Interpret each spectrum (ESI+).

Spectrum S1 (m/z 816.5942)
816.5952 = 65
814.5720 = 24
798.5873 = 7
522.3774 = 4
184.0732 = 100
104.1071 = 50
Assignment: Not annotated. Observed at 19.8 min.

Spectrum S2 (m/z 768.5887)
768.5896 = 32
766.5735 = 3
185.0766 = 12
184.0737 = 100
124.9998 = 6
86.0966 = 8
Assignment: Lipid: PC O-36:4 (C44H82NO7P, [M+H]+). Observed at 19.8 min.
Annotated peaks: m/z 86.0966 C5H12N+; m/z 124.9998 C2H6O4P+; m/z 768.5896 precursor

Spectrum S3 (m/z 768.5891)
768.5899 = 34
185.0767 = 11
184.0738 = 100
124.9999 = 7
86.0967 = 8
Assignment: Level 3: PC O-36:4 | C44H82NO7P | [M+H]+. Observed at 19.9 min.
Annotated peaks: m/z 86.0967 C5H12N+; m/z 124.9999 C2H6O4P+; m/z 768.5899 precursor

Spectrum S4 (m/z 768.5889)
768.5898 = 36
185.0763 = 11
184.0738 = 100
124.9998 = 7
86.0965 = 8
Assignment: ether phosphatidylcholine; PC O-36:4; C44H82NO7P; [M+H]+. Observed at 19.9 min.
Annotated peaks: m/z 86.0965 C5H12N+; m/z 124.9998 C2H6O4P+; m/z 768.5898 precursor

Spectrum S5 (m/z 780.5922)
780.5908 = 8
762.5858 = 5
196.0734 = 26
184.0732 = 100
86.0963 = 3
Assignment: Precursor ion composition C45H83NO7P+; no structure assigned. Observed at 20.0 min.
Annotated peaks: m/z 196.0734 C6H15NO4P+; m/z 780.5908 precursor

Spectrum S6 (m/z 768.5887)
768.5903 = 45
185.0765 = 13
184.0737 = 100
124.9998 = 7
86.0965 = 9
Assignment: [M+H]+ of PC O-36:4, C44H82NO7P (rule-based lipid annotation). Observed at 20.1 min.
Annotated peaks: m/z 86.0965 C5H12N+; m/z 124.9998 C2H6O4P+; m/z 768.5903 precursor

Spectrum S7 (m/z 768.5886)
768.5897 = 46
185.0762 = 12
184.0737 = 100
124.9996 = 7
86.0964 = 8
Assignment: ether phosphatidylcholine; PC O-36:4; C44H82NO7P; [M+H]+. Observed at 20.1 min.
Annotated peaks: m/z 86.0964 C5H12N+; m/z 124.9996 C2H6O4P+; m/z 768.5897 precursor

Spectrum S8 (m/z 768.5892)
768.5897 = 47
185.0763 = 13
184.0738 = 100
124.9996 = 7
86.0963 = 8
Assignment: [M+H]+ of PC O-36:4, C44H82NO7P (rule-based lipid annotation). Observed at 20.1 min.
Annotated peaks: m/z 86.0963 C5H12N+; m/z 124.9996 C2H6O4P+; m/z 768.5897 precursor

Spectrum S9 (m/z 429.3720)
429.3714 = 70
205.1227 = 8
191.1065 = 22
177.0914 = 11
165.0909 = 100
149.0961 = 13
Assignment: The ion is C29H49O2+. Confidence 0.98. Observed at 20.2 min.
Annotated peaks: m/z 149.0961 C10H13O+; m/z 165.0909 C10H13O2+; m/z 177.0914 C11H13O2+; m/z 191.1065 C12H15O2+; m/z 205.1227 C13H17O2+; m/z 429.3714 precursor

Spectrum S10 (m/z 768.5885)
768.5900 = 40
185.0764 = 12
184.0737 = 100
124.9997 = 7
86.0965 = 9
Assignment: [M+H]+ of PC O-36:4, C44H82NO7P (rule-based lipid annotation). Observed at 20.3 min.
Annotated peaks: m/z 86.0965 C5H12N+; m/z 124.9997 C2H6O4P+; m/z 768.5900 precursor

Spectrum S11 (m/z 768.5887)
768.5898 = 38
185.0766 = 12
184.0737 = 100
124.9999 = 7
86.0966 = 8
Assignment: ether phosphatidylcholine; PC O-36:4; C44H82NO7P; [M+H]+. Observed at 20.4 min.
Annotated peaks: m/z 86.0966 C5H12N+; m/z 124.9999 C2H6O4P+; m/z 768.5898 precursor

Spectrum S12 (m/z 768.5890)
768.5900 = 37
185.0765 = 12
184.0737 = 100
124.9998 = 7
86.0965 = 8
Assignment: ether phosphatidylcholine; PC O-36:4; C44H82NO7P; [M+H]+. Observed at 20.4 min.
Annotated peaks: m/z 86.0965 C5H12N+; m/z 124.9998 C2H6O4P+; m/z 768.5900 precursor

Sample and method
Sample origin: Orbicella faveolata
Instrument: impact II
Preparation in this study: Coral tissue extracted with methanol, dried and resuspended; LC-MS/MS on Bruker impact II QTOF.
Treatment: epoxy
Time: Fall
Setting: ECA
Health: healthy (SCTLD absent)
Material: coral tissue extract
Title: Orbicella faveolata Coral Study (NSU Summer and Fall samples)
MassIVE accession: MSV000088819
